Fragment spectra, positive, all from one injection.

Scan(spectrum="F1", precursorCharge="1+", precursorMz=295.1487, masses=[70.065,84.081,86.096,88.039,104.107,114.055,116.071,134.045,212.055,230.138,236.992,258.133,259.128,260.076,276.143,277.141,278.086,295.149], heights=[0.278,0.112,0.263,0.083,1.000,0.087,0.374,0.099,0.082,0.175,0.259,0.141,0.263,0.123,0.281,0.153,0.120,0.225], ion=["C4H8N+","C5H10N+","C5H12N+","C3H6NO2+","C5H14NO+","C5H8NO2+","C5H10NO2+","C4H8NO4+","","","","","C11H19N2O5+","","","C11H21N2O6+","","precursor"])
Result: Likely formula C11H22N2O7 ([M+H]+, ion C11H23N2O7+). RT = 18 s.
Possible structures for C11H22N2O7 [M+H]+ (probability): 12% NCCCC(NCC(=O)C(O)C(O)C(O)CO)C(=O)O; 6% NC(CCCNCC(=O)C(O)C(O)C(O)CO)C(=O)O (in silico); 3% NC(CCCNCC1(O)OC(CO)C(O)C1O)C(=O)O (in silico); 79% none of these

Scan(spectrum="F2", precursorCharge="1+", precursorMz=253.0931, masses=[69.034,70.065,72.081,74.060,84.044,84.081,86.096,99.044,110.071,120.081,130.086,136.076,137.046,138.050,139.050,195.113,237.087,253.093], heights=[0.043,0.021,0.021,0.021,0.023,0.050,0.053,0.034,0.029,0.038,0.023,0.087,1.000,0.059,0.088,0.037,0.023,0.278], ion=["C4H5O+","","","","","C5H10N+","","","","","","C8H10NO+","C5H5N4O+","","","","","precursor"])
Result: Likely formula C10H12N4O4 ([M+H]+, ion C10H13N4O4+). RT = 27 s.
Possible structures for C10H12N4O4 [M+H]+ (probability): 17% Deoxyinosine, O=c1[nH]cnc2c1ncn2C1CC(O)C(CO)O1; 3% O=c1[nH]cnc2c1ncn2C1COC(CO)C1O; 80% none of these

Scan(spectrum="F3", precursorCharge="1+", precursorMz=226.0712, masses=[61.029,70.065,72.081,84.044,84.081,86.097,94.065,96.081,110.071,120.045,120.081,129.102,138.055,139.059,164.034,208.061,209.129,226.071], heights=[0.116,0.105,0.059,0.049,0.123,0.263,0.102,0.046,0.087,0.127,0.120,0.098,1.000,0.087,0.050,0.066,0.054,0.095], ion=["C2H5O2+","C4H8N+","","C4H6NO+","","","C6H8N+","C6H10N+","","C7H6NO+","C8H10N+","","C7H8NO2+","","C8H6NO3+","C10H10NO4+","","precursor"])
Result: Likely formula C10H11NO5 ([M+H]+, ion C10H12NO5+). Class: Benzene and substituted derivatives. RT = 59 s.
Possible structures for C10H11NO5 [M+H]+ (probability): 12% O=C(O)c1ccc(NC(=O)C(O)CO)cc1 (in silico); 4% 2,3-dihydroxypropanoyl 4-aminobenzoate, Nc1ccc(C(=O)OC(=O)C(O)CO)cc1; 84% none of these

Scan(spectrum="F4", precursorCharge="1+", precursorMz=524.3242, masses=[70.065,81.070,86.096,88.039,107.086,109.101,115.087,116.034,122.071,134.045,147.119,159.117,161.132,319.242,337.252,338.256,470.290,488.301], heights=[0.118,0.096,0.115,0.213,0.071,0.071,0.072,0.133,0.092,1.000,0.090,0.112,0.125,0.104,0.260,0.083,0.126,0.107], ion=["C4H8N+","C6H9+","C5H12N+","C3H6NO2+","C8H11+","C8H13+","","C4H6NO3+","","C4H8NO4+","","C12H15+","C12H17+","","","","C28H40NO5+","C28H42NO6+"])
Result: Ion formula C28H46NO8+; adduct and structure open. Class: Steroids and steroid derivatives. RT = 207 s

Scan(spectrum="F5", precursorCharge="1+", precursorMz=313.2149, masses=[81.070,93.070,95.086,105.070,107.086,109.101,119.086,133.101,145.101,147.117,149.133,151.075,159.117,161.132,253.195,267.215,295.205,313.215], heights=[0.569,0.206,0.238,0.263,0.264,0.185,0.258,0.272,0.271,0.242,0.218,0.212,0.364,0.348,0.352,0.383,0.307,1.000], ion=["C6H9+","C7H9+","C7H11+","C8H9+","C8H11+","C8H13+","C9H11+","C10H13+","C11H13+","C11H15+","C11H17+","C9H11O2+","C12H15+","C12H17+","C19H25+","","C21H27O+","precursor"])
Result: Ion formula C21H29O2+; adduct and structure open. RT = 218 s

Scan(spectrum="F6", precursorCharge="1+", precursorMz=450.3215, masses=[81.070,95.085,99.080,105.070,107.086,109.101,119.086,121.101,133.101,145.101,147.117,159.117,213.164,271.210,355.263,356.267,373.274,374.278], heights=[0.229,0.113,0.272,0.072,0.115,0.091,0.069,0.089,0.078,0.098,0.082,0.088,0.126,0.075,1.000,0.288,0.284,0.091], ion=["C6H9+","C7H11+","","C8H9+","C8H11+","C8H13+","C9H11+","C9H13+","C10H13+","C11H13+","C11H15+","C12H15+","C16H21+","","C24H35O2+","","C24H37O3+",""])
Result: Level 3: related to the [M+H]+ ion of a known compound, CC(CCC(=O)O)C1CCC2C3C(O)CC4CC(NCC(=O)O)CCC4(C)C3CC(O)C12C, with -O (-15.9949 Da). That gives C26H43NO5 ([M+H]+). Treat the relationship as a lead only. RT = 228 s

Scan(spectrum="F7", precursorCharge="1+", precursorMz=405.2639, masses=[119.086,145.101,199.148,209.133,213.164,227.143,229.159,323.236,324.240,333.221,341.247,351.232,352.235,353.247,369.242,370.246,371.257,387.253], heights=[0.203,0.205,0.191,0.477,0.293,0.324,0.358,0.807,0.245,0.287,0.233,0.924,0.292,0.323,1.000,0.331,0.259,0.389], ion=["C9H11+","C11H13+","C15H19+","C16H17+","C16H21+","C16H19O+","C16H21O+","C23H31O+","","C24H29O+","C23H33O2+","C24H31O2+","","","C24H33O3+","","","C24H35O4+"])
Result: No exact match. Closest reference: 3alpha,6beta,7beta,12alpha-Tetrahydroxy-5beta-cholan-24-oic Acid, CC(CCC(=O)O)C1CCC2C3C(O)C(O)C4CC(O)CCC4(C)C3CC(O)C12C ([M+H-2H2O]+ 389.2686), shifted by +15.9949 (+O). Ion formula C24H37O5+. The link is tentative. RT = 231 s

Scan(spectrum="F8", precursorCharge="1+", precursorMz=521.3950, masses=[81.070,84.081,95.086,107.086,126.022,129.102,130.087,147.115,159.117,161.133,321.257,339.268,485.375,486.379,503.385,504.322,504.397,521.396], heights=[0.130,0.572,0.128,0.122,0.352,0.588,0.416,0.395,0.129,0.124,0.119,0.115,0.377,0.137,0.365,0.120,0.143,1.000], ion=["C6H9+","C5H10N+","C7H11+","C8H11+","","C6H13N2O+","C6H12NO2+","","C12H15+","C12H17+","","","C30H49N2O3+","","C30H51N2O4+","","","precursor"])
Result: [M+H]+ of Lys-CDCA (C30H52N2O5); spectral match. CC(CCC(=O)NC(CCCCN)C(=O)O)C1CCC2C3C(O)CC4CC(O)CCC4(C)C3CCC12C The spectrum does not separate it from Lys-HDCA (CC(CCC(=O)NC(CCCCN)C(=O)O)C1CCC2C3CC(O)C4CC(O)CCC4(C)C3CCC12C). RT = 233 s

Scan(spectrum="F9", precursorCharge="1+", precursorMz=209.1902, masses=[55.055,67.055,69.070,81.070,83.086,85.065,93.070,95.086,97.101,99.080,107.086,109.101,121.101,123.117,135.117,149.133,150.066,209.190], heights=[0.179,0.281,0.952,0.558,0.215,0.325,0.406,0.735,0.146,0.312,0.437,1.000,0.318,0.145,0.500,0.150,0.163,0.140], ion=["C4H7+","C5H7+","C5H9+","C6H9+","C6H11+","C5H9O+","C7H9+","C7H11+","C7H13+","C6H11O+","C8H11+","C8H13+","C9H13+","C9H15+","C10H15+","C11H17+","","precursor"])
Result: Ion formula C14H25O+; adduct and structure open. Class: Fatty Acyls. RT = 251 s

Scan(spectrum="F10", precursorCharge="1+", precursorMz=500.2429, masses=[81.070,95.087,107.087,109.103,119.087,121.102,126.024,133.103,145.104,148.006,159.119,161.135,173.136,175.151,375.241,464.282,465.300,500.244], heights=[0.067,0.066,0.053,0.046,0.043,0.057,0.159,0.054,0.050,1.000,0.053,0.060,0.040,0.043,0.042,0.091,0.048,0.258], ion=["C6H9+","","","","","C9H13+","","","","C4H6NO3S+","","C9H21S+","C10H21S+","C10H23S+","","","","precursor"])
Result: Ion formula C26H39NNaO5S+; adduct and structure open. This ion alone may not settle the call. RT = 254 s

Scan(spectrum="F11", precursorCharge="1+", precursorMz=831.5603, masses=[93.070,95.085,159.117,323.236,341.247,351.232,353.247,355.263,369.241,371.258,373.273,374.277,387.252,389.268,405.263,406.267,423.274,424.286], heights=[0.079,0.081,0.081,0.096,0.182,0.110,0.088,0.333,0.075,0.168,0.709,0.108,0.078,0.090,1.000,0.280,0.673,0.154], ion=["C7H9+","C7H11+","C12H15+","C23H31O+","C23H33O2+","C24H31O2+","C24H33O2+","C24H35O2+","C24H33O3+","C24H35O3+","C24H37O3+","","C24H35O4+","C24H37O4+","C24H37O5+","","C24H39O6+",""])
Result: Ion formula C48H79O11+; adduct and structure open. This ion alone may not settle the call. RT = 259 s

Scan(spectrum="F12", precursorCharge="1+", precursorMz=494.3473, masses=[74.060,81.070,95.086,102.055,104.107,107.086,109.101,120.066,126.022,149.096,159.117,165.091,184.074,205.122,321.257,339.268,458.327,459.330], heights=[0.190,0.203,0.214,0.358,0.162,0.176,0.189,1.000,0.186,0.176,0.160,0.665,0.169,0.181,0.215,0.327,0.574,0.257], ion=["","C6H9+","C7H11+","C4H8NO2+","","C8H11+","C8H13+","C4H10NO3+","","","C12H15+","","","","","","C28H44NO4+",""])
Result: C28H47NO6, [M+H]+: Thr-UDCA or an isomer (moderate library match). CC(O)C(NC(=O)CCC(C)C1CCC2C3C(O)CC4CC(O)CCC4(C)C3CCC12C)C(=O)O Alternative with the same formula: Thr-DCA (CC(O)C(NC(=O)CCC(C)C1CCC2C3CCC4CC(O)CCC4(C)C3CC(O)C12C)C(=O)O). RT = 268 s

Scan(spectrum="F13", precursorCharge="1+", precursorMz=355.2630, masses=[81.070,85.028,93.070,95.085,107.086,109.101,119.086,121.101,133.101,135.117,147.117,149.133,159.117,161.132,175.148,201.164,215.179,355.263], heights=[0.614,0.831,0.334,0.575,0.453,0.410,0.324,0.485,0.430,0.567,0.562,0.391,0.526,0.694,0.344,0.340,0.369,1.000], ion=["C6H9+","","C7H9+","C7H11+","C8H11+","C8H13+","C9H11+","C9H13+","C10H13+","C10H15+","C11H15+","C11H17+","C12H15+","C12H17+","C13H19+","C15H21+","C16H23+","precursor"])
Result: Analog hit: ChenoDeoxyCholic acid | CC(CCC(=O)O)C1CCC2C3C(O)CC4CC(O)CCC4(C)C3CCC12C | [M+H-2H2O]+ | delta -2.0157 | -H2. Ion formula C24H35O2+. The link is tentative. RT = 281 s

Scan(spectrum="F14", precursorCharge="1+", precursorMz=424.2133, masses=[81.070,93.070,95.086,109.101,121.101,135.117,147.117,148.004,149.096,149.999,159.116,299.195,353.246,355.263,371.257,373.274,406.203,424.213], heights=[0.043,0.030,0.030,0.027,0.030,0.026,0.033,1.000,0.098,0.026,0.028,0.028,0.036,0.157,0.034,0.180,0.041,0.466], ion=["C6H9+","","","","","","","C2H7NNaO3S+","C10H13O+","","","","","","","","C20H33NNaO4S+","precursor"])
Result: Likely formula C20H35NO5S ([M+Na]+, ion C20H35NNaO5S+). Class: Fatty Acyls. RT = 282 s

Scan(spectrum="F15", precursorCharge="1+", precursorMz=225.1846, masses=[55.055,69.070,81.070,83.086,93.070,95.085,97.101,107.086,109.101,111.117,119.086,123.117,133.101,147.117,149.133,165.164,189.164,207.174], heights=[0.343,0.658,0.436,0.492,0.231,0.628,0.687,0.290,0.551,0.248,0.243,0.295,0.428,0.260,0.249,0.270,1.000,0.556], ion=["C4H7+","C5H9+","C6H9+","C6H11+","C7H9+","C7H11+","C7H13+","C8H11+","C8H13+","C8H15+","C9H11+","C9H15+","","C11H15+","C11H17+","C12H21+","C14H21+","C14H23O+"])
Result: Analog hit: 12-Hydroxy lauric acid | O=C(O)CCCCCCCCCCCO | [M+H-H2O]+ | delta +26.0157 | +C2H2. Ion formula C14H25O2+. Reads as C2H2 more (two carbons and a double bond). Treat the relationship as a lead only. RT = 321 s

Scan(spectrum="F16", precursorCharge="1+", precursorMz=597.5078, masses=[55.055,57.070,69.070,81.070,83.086,95.085,97.101,109.101,111.117,121.101,123.117,133.101,147.117,149.133,161.132,245.226,263.236,339.290], heights=[0.233,0.293,0.729,0.484,0.850,0.477,1.000,0.362,0.623,0.271,0.232,0.273,0.286,0.232,0.275,0.677,0.778,0.271], ion=["C4H7+","C4H9+","C5H9+","C6H9+","C6H11+","C7H11+","C7H13+","C8H13+","C8H15+","C9H13+","C9H15+","C10H13+","C11H15+","C11H17+","C12H17+","C18H29+","C18H31O+","C21H39O3+"])
Result: Ion formula C36H69O6+; adduct and structure open. Class: Fatty Acyls. RT = 321 s

Scan(spectrum="F17", precursorCharge="1+", precursorMz=163.1479, masses=[67.055,69.070,79.054,81.070,83.060,83.086,93.070,95.085,107.086,108.089,109.101,113.964,121.101,122.071,124.087,135.117,148.087,163.148], heights=[0.112,0.089,0.155,0.396,0.062,0.088,0.369,0.375,0.617,0.062,0.100,0.098,0.421,0.061,0.063,0.118,0.094,1.000], ion=["C5H7+","C5H9+","C6H7+","C6H9+","","C6H11+","C7H9+","C7H11+","C8H11+","","C8H13+","","C9H13+","","","C10H15+","","precursor"])
Result: Ion formula C12H19+; adduct and structure open. Possibly formed in the source. RT = 327 s

Scan(spectrum="F18", precursorCharge="1+", precursorMz=546.3535, masses=[57.070,60.081,71.086,85.101,86.096,104.107,105.110,146.982,341.305,342.308,487.280,488.283,546.353], heights=[0.016,0.012,0.015,0.011,0.156,1.000,0.057,0.152,0.052,0.013,0.251,0.076,0.074], ion=["","","","","C5H12N+","C5H14NO+","","C2H5NaO4P+","C21H41O3+","","C23H45NaO7P+","","precursor"])
Result: Ion formula C26H54NNaO7P+; adduct and structure open. Class: Glycerophospholipids. RT = 329 s

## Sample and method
Species: Mus musculus
Instrument: Q-Exactive
Study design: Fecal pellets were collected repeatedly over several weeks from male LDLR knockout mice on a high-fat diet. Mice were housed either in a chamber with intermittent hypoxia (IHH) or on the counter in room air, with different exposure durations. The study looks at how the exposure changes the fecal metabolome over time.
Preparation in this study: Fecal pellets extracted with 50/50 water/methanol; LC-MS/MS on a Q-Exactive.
Time: collection 9
Extract: 50/50 water/methanol
Medium: high-fat diet
Latitude and longitude as deposited: 32.84 N, 117.26 W
Cage: 11
Material: feces
Genotype: LDLR knockout
Setting: On counter
Treatment: room air control
Dose: 4 weeks
Study: Mouse Fecal Metabolites
MassIVE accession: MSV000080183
